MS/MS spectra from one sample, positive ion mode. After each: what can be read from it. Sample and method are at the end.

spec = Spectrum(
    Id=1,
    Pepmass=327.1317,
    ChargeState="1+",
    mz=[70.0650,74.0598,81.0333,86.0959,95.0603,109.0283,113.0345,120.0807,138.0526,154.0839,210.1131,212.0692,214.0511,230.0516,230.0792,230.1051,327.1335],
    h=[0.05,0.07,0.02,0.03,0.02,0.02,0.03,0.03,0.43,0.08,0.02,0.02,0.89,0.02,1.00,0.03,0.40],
    ion=["C4H8N+","C3H8NO+","","","","","","","C5H9NNaO2+","C6H13NNaO2+","","","","","C11H13NNaO3+ (C5H7NO lost)","","C16H20N2NaO4+ (precursor)"]
)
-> Ion C16H20N2NaO4+, likely [M+Na]+ of C16H20N2O4; structure open. Class: Carboxylic acids and derivatives. Confidence 0.96. RT = 4.7 min.
Possible structures for C16H20N2O4 [M+Na]+ (probability): CC(=O)NC(Cc1ccccc1)C(=O)N1CCCC1C(=O)O (0.21); other (0.79)

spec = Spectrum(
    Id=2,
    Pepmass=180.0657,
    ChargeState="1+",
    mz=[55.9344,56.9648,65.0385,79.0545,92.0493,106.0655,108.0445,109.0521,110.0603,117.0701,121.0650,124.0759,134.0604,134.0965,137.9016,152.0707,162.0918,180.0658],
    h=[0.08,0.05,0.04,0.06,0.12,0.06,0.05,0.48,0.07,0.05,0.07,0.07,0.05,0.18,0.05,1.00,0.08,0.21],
    ion=["","","C5H5+","C6H7+","C6H6N+ (C3H4O3 lost)","C7H8N+ (C2H2O3 lost)","C6H6NO+ (C3H4O2 lost)","C6H7NO+•","C6H8NO+ (C3H2O2 lost)","","C8H9O+ (CHNO2 lost)","C7H10NO+ (C2O2 lost)","C8H8NO+ (CH2O2 lost)","","","C8H10NO2+ (CO lost)","","C9H10NO3+ (precursor)"]
)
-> Ion C9H10NO3+, likely [M+H]+ of C9H9NO3; structure open. Confidence 0.93. RT = 4.5 min.
Possible structures for C9H9NO3 [M+H]+ (probability): 5-acetyl-4-methylpyridine-2-carboxylic acid, CC(=O)c1cnc(C(=O)O)cc1C (0.11); other (0.89)

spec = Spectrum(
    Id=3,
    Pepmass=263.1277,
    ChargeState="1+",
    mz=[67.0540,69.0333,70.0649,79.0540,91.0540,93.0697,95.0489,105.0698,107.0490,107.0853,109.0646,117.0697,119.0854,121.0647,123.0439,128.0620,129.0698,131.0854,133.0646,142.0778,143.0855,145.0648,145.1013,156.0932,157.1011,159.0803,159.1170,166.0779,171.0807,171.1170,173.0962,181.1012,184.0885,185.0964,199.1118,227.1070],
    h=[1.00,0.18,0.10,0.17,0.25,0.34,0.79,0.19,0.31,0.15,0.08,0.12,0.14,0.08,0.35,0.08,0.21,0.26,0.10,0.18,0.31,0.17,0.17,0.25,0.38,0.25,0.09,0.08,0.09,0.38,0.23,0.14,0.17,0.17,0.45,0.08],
    ion=["C5H7+","C4H5O+","","C6H7+","C7H7+","C7H9+","C6H7O+","C8H9+","C7H7O+","C8H11+","C7H9O+","C9H9+","C9H11+","C8H9O+","C7H7O2+","","C10H9+","C10H11+","C9H9O+","C11H10+•","C11H11+","C10H9O+","C11H13+","C12H12+•","C12H13+","C11H11O+","C12H15+","","C12H11O+ (C3H8O3 lost)","C13H15+ (C2H4O4 lost)","C12H13O+ (C3H6O3 lost)","C14H13+ (CH6O4 lost)","C13H12O+•","C13H13O+ (C2H6O3 lost)","C14H15O+ (CH2O2 + H2O lost)","C15H15O2+ (2 H2O lost)"]
)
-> Composition C15H19O4+; not identified further. Confidence 1.00. RT = 4.8 min

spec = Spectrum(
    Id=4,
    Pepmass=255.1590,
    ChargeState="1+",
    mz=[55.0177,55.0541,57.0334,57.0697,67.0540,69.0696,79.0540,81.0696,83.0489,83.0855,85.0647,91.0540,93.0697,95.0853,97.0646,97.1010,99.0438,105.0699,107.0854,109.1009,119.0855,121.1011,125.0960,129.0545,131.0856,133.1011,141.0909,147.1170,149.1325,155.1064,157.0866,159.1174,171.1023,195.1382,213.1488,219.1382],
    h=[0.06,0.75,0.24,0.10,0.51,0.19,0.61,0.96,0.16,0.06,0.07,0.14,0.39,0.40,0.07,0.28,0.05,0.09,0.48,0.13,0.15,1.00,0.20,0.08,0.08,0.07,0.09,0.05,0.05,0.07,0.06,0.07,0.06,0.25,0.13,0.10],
    ion=["C3H3O+","C4H7+","C3H5O+","C4H9+","C5H7+","C5H9+","C6H7+","C6H9+","C5H7O+","C6H11+","C5H9O+","C7H7+","C7H9+","C7H11+","C6H9O+","C7H13+","C5H7O2+","C8H9+","C8H11+","C8H13+","C9H11+","C9H13+","C8H13O+","C6H9O3+","C10H11+","C10H13+","C8H13O2+","C11H15+","C11H17+","C9H15O2+","C8H13O3+ (C6H10O lost)","C12H15+ (C2H8O4 lost)","C9H15O3+ (C5H8O lost)","C12H19O2+ (C2H4O2 lost)","C12H21O3+ (C2H2O lost)","C14H19O2+ (2 H2O lost)"]
)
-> Composition C14H23O4+; not identified further. Confidence 0.99. RT = 4.6 min

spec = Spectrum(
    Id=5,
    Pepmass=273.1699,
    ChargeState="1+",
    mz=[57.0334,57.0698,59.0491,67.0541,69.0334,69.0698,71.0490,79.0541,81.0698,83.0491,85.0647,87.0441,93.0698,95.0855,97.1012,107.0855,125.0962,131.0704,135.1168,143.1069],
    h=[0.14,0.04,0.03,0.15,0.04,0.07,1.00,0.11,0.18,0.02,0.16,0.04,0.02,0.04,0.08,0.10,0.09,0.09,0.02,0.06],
    ion=["C3H5O+","C4H9+","","C5H7+","C4H5O+","C5H9+","C4H7O+","C6H7+","C6H9+","","C5H9O+","C4H7O2+","","C7H11+","C7H13+","C8H11+","C8H13O+","C6H11O3+","","C8H15O2+"]
)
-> Ion C14H25O5+, likely [M+H]+ of C14H24O5; structure open. Confidence 0.83. RT = 4.6 min.
Possible structures for C14H24O5 [M+H]+ (probability): CC(=O)C=CCCC(C)OC1OC(C)C(O)CC1O (0.50); CC12CC(O)C(C3OCCCC3O)OC1CCCO2 (0.04); other (0.46)

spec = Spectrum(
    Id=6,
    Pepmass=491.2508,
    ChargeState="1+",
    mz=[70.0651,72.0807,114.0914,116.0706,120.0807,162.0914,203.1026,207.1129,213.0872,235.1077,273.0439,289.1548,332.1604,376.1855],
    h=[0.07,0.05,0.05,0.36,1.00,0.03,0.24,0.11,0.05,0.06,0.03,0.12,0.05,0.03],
    ion=["C4H8N+","C4H10N+","C6H12NO+","C5H10NO2+","C8H10N+","","C8H15N2O4+","C11H15N2O2+","C9H13N2O4+","C12H15N2O3+","","C16H21N2O3+","C17H22N3O4+",""]
)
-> Ion C24H35N4O7+, likely [M+H]+ of C24H34N4O7; structure open. Class: Polypeptides. Confidence 1.00. RT = 4.9 min.
Possible structures for C24H34N4O7 [M+H]+ (probability): CC(=O)NC(C(=O)NC(Cc1ccccc1)C(=O)NC(CO)C(=O)N1CCCC1C(=O)O)C(C)C (in silico) (0.18); other (0.82)

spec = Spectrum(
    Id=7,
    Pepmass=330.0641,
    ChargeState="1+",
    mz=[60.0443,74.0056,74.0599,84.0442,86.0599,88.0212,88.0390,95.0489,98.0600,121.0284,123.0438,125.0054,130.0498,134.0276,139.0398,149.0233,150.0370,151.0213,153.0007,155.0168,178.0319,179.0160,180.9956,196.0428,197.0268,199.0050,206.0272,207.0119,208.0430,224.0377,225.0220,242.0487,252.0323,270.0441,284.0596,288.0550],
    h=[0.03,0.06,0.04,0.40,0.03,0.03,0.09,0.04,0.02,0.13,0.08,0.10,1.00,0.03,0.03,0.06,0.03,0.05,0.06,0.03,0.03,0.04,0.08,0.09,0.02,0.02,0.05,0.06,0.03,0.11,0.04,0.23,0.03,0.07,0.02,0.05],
    ion=["","C2H4NS+","C3H8NO+","C4H6NO+","","","C3H6NO2+","","","C7H5O2+","C7H7O2+","C6H5OS+","C5H8NO3+","","","C8H5O3+","","C8H7OS+","C7H5O2S+","","","","C8H5O3S+","C9H10NO2S+","","","C10H8NO2S+","C10H7O3S+","","C10H10NO3S+","","C10H12NO4S+ (C3H4O3 lost)","","","",""]
)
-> Ion C13H16NO7S+, likely [M+H]+ of C13H15NO7S; structure open. Class: Carboxylic acids and derivatives. Confidence 0.98. RT = 4.7 min

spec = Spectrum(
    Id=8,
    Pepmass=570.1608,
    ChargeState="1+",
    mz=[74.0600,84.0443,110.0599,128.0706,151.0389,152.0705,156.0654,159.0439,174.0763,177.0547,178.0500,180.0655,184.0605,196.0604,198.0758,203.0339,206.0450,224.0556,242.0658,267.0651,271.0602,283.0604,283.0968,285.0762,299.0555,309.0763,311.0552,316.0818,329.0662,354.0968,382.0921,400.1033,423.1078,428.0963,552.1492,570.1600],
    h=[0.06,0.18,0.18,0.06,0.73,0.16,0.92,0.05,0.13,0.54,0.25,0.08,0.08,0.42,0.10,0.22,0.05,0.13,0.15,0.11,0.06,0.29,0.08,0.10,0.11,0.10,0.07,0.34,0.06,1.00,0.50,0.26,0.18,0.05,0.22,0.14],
    ion=["C3H8NO+","C4H6NO+","C6H8NO+","C6H10NO2+","C8H7O3+","C8H10NO2+","C7H10NO3+","C10H7O2+","C7H12NO4+","C10H9O3+","C9H8NO3+","C9H10NO3+","C8H10NO4+","C9H10NO4+","C9H12NO4+","C11H7O4+","C10H8NO4+","C10H10NO5+","C10H12NO6+","C16H11O4+","C15H11O5+","C16H11O5+","C17H15O4+","C16H13O5+","C16H11O6+","C18H13O5+","C17H11O6+","C16H14NO6+","C17H13O7+","C19H16NO6+","C20H16NO7+","C20H18NO8+","C23H19O8+","C21H18NO9+","C28H26NO11+ (H2O lost)","C28H28NO12+ (precursor)"]
)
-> Composition C28H28NO12+; not identified further. Confidence 0.98. RT = 4.6 min

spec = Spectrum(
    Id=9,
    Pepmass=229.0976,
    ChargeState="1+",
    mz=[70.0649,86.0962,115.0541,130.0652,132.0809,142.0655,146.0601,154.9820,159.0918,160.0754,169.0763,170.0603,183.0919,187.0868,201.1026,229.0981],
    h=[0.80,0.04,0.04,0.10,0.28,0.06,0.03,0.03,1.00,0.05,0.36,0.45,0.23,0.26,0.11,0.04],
    ion=["C4H8N+","","C9H7+","C9H8N+ (C4H5NO2 lost)","C9H10N+ (C4H3NO2 lost)","C10H8N+ (C3H5NO2 lost)","","","C10H11N2+ (C3H2O2 lost)","C10H10NO+ (C3H3NO lost)","C11H9N2+ (C2H4O2 lost)","C11H8NO+ (C2H5NO lost)","C12H11N2+ (CH2O2 lost)","C11H11N2O+ (C2H2O lost)","C12H13N2O+ (CO lost)","C13H13N2O2+ (precursor)"]
)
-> Composition C13H13N2O2+; not identified further. Class: Carboxylic acids and derivatives. Confidence 1.00. RT = 4.5 min

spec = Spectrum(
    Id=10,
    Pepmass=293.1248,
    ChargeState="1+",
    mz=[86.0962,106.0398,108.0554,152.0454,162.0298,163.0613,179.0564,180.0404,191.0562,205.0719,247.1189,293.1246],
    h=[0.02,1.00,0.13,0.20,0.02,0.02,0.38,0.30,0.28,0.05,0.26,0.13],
    ion=["","C5H4N3+","C5H6N3+","C6H6N3O2+","","","C7H7N4O2+","C7H6N3O3+","C8H7N4O2+","C9H9N4O2+ (C4H8O2 lost)","C12H15N4O2+ (CH2O2 lost)","C13H17N4O4+ (precursor)"]
)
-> Ion formula probably C13H17N4O4+. Confidence 0.51. RT = 4.8 min

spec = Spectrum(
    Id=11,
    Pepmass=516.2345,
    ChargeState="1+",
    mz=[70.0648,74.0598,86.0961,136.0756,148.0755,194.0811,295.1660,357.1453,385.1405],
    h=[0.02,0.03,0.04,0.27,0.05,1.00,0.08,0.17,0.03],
    ion=["","","C5H12N+","C8H10NO+","C9H10NO+","C10H12NO3+","C15H23N2O4+","C19H21N2O5+",""]
)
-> Ion C26H34N3O8+, likely [M+H]+ of C26H33N3O8; structure open. Class: Polypeptides. Confidence 0.99. RT = 4.7 min

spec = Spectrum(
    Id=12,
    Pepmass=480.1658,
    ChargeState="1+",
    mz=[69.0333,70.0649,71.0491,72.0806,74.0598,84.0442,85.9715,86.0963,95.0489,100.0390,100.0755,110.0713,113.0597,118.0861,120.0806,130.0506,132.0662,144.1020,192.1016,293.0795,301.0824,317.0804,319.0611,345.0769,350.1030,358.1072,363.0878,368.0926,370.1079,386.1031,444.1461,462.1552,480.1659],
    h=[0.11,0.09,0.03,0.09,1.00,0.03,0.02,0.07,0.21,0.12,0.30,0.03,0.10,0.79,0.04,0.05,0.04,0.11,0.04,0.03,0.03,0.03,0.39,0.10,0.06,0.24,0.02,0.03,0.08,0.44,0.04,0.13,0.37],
    ion=["C4H5O+","C4H8N+","","C4H10N+","C3H8NO+","","","C5H12N+","C6H7O+","C4H6NO2+","C5H10NO+","","C6H9O2+","C5H12NO2+","","C5H8NO3+","C5H10NO3+","C7H14NO2+","","","","","C19H11O5+","","C20H16NO5+","C22H16NO4+","","","C23H16NO4+","C23H16NO5+ (C3H10O3 lost)","","C26H24NO7+ (H2O lost)","C26H26NO8+ (precursor)"]
)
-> Composition C26H26NO8+; not identified further. Class: Angucyclines. Confidence 1.00. RT = 4.8 min

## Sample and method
Species: Amycolatopsis japonicum
Mass spectrometer: Orbitrap ID-X
Preparation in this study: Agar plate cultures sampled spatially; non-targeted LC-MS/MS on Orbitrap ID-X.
Genotype: EDDS gene deletion mutant
Setting: agar plate
Title: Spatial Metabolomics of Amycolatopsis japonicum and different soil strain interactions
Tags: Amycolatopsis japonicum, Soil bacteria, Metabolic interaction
